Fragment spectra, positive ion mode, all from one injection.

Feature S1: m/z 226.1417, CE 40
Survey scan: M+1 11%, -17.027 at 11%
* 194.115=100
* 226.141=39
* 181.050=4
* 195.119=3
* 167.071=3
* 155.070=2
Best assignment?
No annotation. RT = 5.6 min

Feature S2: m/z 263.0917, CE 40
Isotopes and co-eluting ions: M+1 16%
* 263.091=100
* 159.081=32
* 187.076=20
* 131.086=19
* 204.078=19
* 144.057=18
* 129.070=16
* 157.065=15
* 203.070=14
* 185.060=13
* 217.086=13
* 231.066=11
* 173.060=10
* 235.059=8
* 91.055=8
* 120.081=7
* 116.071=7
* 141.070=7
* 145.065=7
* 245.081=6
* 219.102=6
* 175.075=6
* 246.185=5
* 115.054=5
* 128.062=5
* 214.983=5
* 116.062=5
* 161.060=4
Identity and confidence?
Precursor ion composition C14H15O5+; no structure assigned. RT = 5.6 min

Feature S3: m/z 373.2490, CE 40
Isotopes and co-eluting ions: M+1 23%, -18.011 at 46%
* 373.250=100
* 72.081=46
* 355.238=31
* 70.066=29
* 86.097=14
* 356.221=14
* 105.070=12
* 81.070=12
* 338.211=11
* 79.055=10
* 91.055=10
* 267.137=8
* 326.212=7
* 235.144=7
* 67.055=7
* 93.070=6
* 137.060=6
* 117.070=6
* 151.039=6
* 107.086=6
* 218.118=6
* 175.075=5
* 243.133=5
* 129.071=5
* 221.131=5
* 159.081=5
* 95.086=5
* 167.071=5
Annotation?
The ion is C22H33N2O3+. Confidence 0.99. RT = 5.6 min

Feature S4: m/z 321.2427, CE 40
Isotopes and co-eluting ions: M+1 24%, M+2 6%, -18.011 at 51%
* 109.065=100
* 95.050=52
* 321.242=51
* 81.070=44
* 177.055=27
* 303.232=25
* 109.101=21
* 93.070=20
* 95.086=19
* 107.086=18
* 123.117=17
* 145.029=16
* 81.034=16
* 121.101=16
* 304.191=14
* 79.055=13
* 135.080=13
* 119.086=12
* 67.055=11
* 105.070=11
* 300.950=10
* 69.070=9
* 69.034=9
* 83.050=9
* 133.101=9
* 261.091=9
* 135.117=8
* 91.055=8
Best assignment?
Likely formula C20H32O3 ([M+H]+, ion C20H33O3+). Confidence 0.80. RT = 5.6 min

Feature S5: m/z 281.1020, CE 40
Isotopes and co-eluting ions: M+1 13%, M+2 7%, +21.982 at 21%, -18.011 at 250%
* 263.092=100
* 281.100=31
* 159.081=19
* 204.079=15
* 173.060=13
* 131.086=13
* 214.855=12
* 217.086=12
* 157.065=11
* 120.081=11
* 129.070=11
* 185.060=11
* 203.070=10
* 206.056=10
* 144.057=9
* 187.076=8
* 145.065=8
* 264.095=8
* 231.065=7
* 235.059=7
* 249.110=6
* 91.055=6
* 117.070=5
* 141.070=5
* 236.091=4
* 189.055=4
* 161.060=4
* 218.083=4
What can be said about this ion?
Best formula C14H16O6 as [M+H]+; not identified further. RT = 5.6 min

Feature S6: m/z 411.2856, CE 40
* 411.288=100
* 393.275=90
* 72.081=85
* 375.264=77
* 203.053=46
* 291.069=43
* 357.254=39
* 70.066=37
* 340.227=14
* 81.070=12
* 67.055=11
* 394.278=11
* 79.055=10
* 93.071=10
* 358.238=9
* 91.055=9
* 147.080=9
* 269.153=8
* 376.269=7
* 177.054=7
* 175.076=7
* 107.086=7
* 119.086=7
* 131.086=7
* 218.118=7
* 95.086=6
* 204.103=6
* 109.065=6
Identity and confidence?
Likely formula C22H38N2O5 ([M+H]+, ion C22H39N2O5+). Confidence 0.92. RT = 5.6 min

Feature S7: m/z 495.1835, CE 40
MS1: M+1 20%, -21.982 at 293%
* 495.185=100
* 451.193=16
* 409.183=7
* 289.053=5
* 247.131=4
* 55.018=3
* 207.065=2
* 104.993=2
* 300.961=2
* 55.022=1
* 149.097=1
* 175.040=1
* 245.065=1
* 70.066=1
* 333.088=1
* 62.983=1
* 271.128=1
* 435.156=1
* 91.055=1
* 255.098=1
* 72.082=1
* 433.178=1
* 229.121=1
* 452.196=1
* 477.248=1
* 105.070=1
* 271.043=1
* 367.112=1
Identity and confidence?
Likely formula C22H32O11 ([M+Na]+, ion C22H32NaO11+). Confidence 0.99. RT = 5.6 min

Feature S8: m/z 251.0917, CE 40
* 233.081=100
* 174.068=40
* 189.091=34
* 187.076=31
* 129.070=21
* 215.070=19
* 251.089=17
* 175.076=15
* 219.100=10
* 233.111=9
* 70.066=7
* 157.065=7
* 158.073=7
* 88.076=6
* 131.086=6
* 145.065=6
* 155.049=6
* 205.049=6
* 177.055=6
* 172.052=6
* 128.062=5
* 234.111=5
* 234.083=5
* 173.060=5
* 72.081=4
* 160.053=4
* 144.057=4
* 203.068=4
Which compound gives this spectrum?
Likely formula C13H14O5 ([M+H]+, ion C13H15O5+). Confidence 0.94. RT = 5.6 min.
Possible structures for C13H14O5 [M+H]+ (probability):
0.06 Citrinin, CC1=C2C(=COC(C)C2C)C(=O)C(C(=O)O)=C1O
0.04 Clearanol H, C=C1OC(=O)c2c(O)cc(OC)c(CO)c2C1C
0.90 other

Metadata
Sample origin: Triticum aestivum
Instrument: Thermo Q Exactive HF-X Orbitrap
Material: grain
Method: positive polarity, C18
Strain: Zhoumai 22
Extract: 80% methanol
This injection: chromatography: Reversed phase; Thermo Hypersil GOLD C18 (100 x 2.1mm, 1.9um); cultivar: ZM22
Dataset: Comparative untargeted metabolomics analysis the wheat grains in cultivars zhengmai 7698 and zhoumai 22
Repository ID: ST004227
